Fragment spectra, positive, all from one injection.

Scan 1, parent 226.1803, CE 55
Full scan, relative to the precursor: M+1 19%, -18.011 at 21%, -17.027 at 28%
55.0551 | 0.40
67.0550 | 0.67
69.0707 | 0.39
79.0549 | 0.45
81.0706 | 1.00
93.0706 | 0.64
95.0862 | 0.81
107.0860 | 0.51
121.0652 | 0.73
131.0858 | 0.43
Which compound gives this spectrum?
The ion is C13H24NO2+. Estimated probability 1.00. It comes off at 12.8 min.
Peak formulas, by exact mass: 55.0551: C4H7+ (loss of C9H17NO2); 67.0550: C5H7+ (loss of C8H17NO2); 69.0707: C5H9+ (loss of C8H15NO2); 79.0549: C6H7+ (loss of C7H17NO2); 81.0706: C6H9+ (loss of C7H15NO2); 93.0706: C7H9+ (loss of C6H15NO2); 95.0862: C7H11+ (loss of C6H13NO2); 107.0860: C8H11+ (loss of C5H13NO2); 121.0652: C8H9O+ (loss of C5H15NO); 131.0858: C10H11+ (loss of C3H13NO2)

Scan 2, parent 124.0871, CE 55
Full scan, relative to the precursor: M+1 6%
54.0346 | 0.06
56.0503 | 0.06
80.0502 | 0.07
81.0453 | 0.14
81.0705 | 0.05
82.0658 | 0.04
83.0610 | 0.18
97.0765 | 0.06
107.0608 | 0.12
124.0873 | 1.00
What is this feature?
The ion is C6H10N3+. Estimated probability 1.00. It comes off at 12.9 min.
Peak formulas, by exact mass: 54.0346: C3H4N+ (loss of C3H6N2); 56.0503: C3H6N+ (loss of C3H4N2); 80.0502: C5H6N+ (loss of CH4N2); 81.0453: C4H5N2+ (loss of C2H5N); 82.0658: C5H8N+ (loss of CH2N2); 83.0610: C4H7N2+ (loss of C2H3N); 97.0765: C5H9N2+ (loss of HCN); 107.0608: C6H7N2+ (loss of NH3); 124.0873: C6H10N3+ (precursor)

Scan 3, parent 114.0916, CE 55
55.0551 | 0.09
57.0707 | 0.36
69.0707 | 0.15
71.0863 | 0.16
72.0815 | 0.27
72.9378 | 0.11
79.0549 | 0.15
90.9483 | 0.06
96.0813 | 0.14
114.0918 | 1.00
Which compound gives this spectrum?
C6H12NO+; most likely C6H11NO as [M+H]+. No structure assigned. Estimated probability 0.94. It comes off at 13.7 min.
Candidates for C6H11NO [M+H]+, with the chance of each: 1-imino-4-methylpentan-2-one, CC(C)CC(=O)C=N (24%); Caprolactam, OC1=NCCCCC1 (20%); 2-hydroxyhexanenitrile, CCCCC(O)C#N (8%); 2-hydroxy-3,3-dimethylbutanenitrile, CC(C)(C)C(O)C#N (5%); 1-isocyanato-2-methylbutane, CCC(C)CN=C=O (3%); other (40%)
Peak formulas, by exact mass: 55.0551: C4H7+ (loss of C2H5NO); 57.0707: C4H9+ (loss of C2H3NO); 69.0707: C5H9+ (loss of CH3NO); 71.0863: C5H11+ (loss of HNCO); 72.0815: C4H10N+ (loss of C2H2O); 79.0549: C6H7+ (loss of H2O + NH3); 96.0813: C6H10N+ (loss of H2O); 114.0918: C6H12NO+ (precursor)

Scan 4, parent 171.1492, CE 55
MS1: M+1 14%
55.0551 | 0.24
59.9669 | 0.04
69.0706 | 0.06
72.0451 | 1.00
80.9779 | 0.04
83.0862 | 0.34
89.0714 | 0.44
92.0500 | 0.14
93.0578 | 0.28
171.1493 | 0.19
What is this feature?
C9H19N2O+; most likely C9H18N2O as [M+H]+. No structure assigned. Estimated probability 0.88. It comes off at 14.1 min.
Candidates for C9H18N2O [M+H]+, with the chance of each: 3-Cyclohexyl-1,1-dimethylurea, CN(C)C(=O)NC1CCCCC1 (18%); other (82%)
Peak formulas, by exact mass: 55.0551: C4H7+ (loss of C5H12N2O); 69.0706: C5H9+ (loss of C4H10N2O); 72.0451: C3H6NO+ (loss of C6H13N); 83.0862: C6H11+ (loss of C3H8N2O); 89.0714: C3H9N2O+ (loss of C6H10); 92.0500: C6H6N+ (loss of C3H13NO); 93.0578: C6H7N+•; 171.1493: C9H19N2O+ (precursor)

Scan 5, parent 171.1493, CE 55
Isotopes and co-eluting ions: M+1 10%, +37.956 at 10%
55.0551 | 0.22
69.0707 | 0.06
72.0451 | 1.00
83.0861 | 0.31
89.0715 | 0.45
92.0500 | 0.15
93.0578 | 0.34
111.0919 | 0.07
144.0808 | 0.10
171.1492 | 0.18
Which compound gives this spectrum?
C9H19N2O+; most likely C9H18N2O as [M+H]+. No structure assigned. Estimated probability 0.87. It comes off at 15.0 min.
Candidates for C9H18N2O [M+H]+, with the chance of each: 3-Cyclohexyl-1,1-dimethylurea, CN(C)C(=O)NC1CCCCC1 (17%); other (83%)
Peak formulas, by exact mass: 55.0551: C4H7+ (loss of C5H12N2O); 69.0707: C5H9+ (loss of C4H10N2O); 72.0451: C3H6NO+ (loss of C6H13N); 83.0861: C6H11+ (loss of C3H8N2O); 89.0715: C3H9N2O+ (loss of C6H10); 92.0500: C6H6N+ (loss of C3H13NO); 93.0578: C6H7N+•; 111.0919: C6H11N2+ (loss of C3H8O); 171.1492: C9H19N2O+ (precursor)

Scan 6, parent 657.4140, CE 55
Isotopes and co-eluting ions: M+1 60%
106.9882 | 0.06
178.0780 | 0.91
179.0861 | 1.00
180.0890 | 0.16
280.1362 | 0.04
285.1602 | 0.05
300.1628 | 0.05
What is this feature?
No annotation. It comes off at 16.0 min.

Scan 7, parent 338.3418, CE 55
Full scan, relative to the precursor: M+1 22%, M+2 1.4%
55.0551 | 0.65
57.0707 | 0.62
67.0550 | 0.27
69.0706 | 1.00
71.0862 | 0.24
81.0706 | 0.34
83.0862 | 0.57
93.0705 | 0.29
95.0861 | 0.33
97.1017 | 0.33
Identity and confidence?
C22H43NO, seen as [M+H]+: FA 22:1 amide. Belongs to fatty acid amide. It comes off at 16.1 min.
Peak formulas, by exact mass: 55.0551: C4H7+; 57.0707: C4H9+; 67.0550: C5H7+; 69.0706: C5H9+; 71.0862: C5H11+; 81.0706: C6H9+; 83.0862: C6H11+; 93.0705: C7H9+; 95.0861: C7H11+; 97.1017: C7H13+

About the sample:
Organism or sample type: Bacteroides fragilis
Acquired on: Thermo Q-Exactive HF
Material: microbial cells
Method: Fmoc-derivatization-LC-HRMS
Time: 24 h
Treatment: 13C-labelled inulin tracer
Strain: ATCC 25285
Run details: sample source: Bacteroides fragilis cells
Study: Investigation of polyamine biosynthesis and metabolism in gut microbiome by stale isotope resolved metabolomics
Accession: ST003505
